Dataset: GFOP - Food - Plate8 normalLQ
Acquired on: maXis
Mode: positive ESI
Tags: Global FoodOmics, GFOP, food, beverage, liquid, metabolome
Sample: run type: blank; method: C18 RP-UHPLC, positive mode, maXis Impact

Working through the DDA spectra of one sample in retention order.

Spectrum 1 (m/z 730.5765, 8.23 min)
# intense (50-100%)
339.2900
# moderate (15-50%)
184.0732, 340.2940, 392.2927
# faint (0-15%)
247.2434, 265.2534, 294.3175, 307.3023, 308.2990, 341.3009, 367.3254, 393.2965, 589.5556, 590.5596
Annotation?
Ion formula C41H81NO7P+; adduct and structure open. Class: Glycerophospholipids. Estimated probability 0.99.

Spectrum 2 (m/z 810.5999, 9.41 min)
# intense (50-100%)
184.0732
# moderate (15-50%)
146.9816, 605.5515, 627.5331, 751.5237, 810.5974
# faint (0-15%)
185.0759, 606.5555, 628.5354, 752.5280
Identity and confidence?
Ion formula C44H86NNaO8P+; adduct and structure open. Class: Glycerophospholipids. Estimated probability 0.95.

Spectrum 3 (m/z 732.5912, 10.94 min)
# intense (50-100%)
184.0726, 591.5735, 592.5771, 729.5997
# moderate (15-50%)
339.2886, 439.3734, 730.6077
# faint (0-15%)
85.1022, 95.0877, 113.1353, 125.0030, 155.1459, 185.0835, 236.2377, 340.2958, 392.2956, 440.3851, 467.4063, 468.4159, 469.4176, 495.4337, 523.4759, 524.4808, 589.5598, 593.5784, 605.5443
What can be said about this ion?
Ion formula C41H83NO7P+; adduct and structure open. Class: Glycerophospholipids. Estimated probability 0.97.
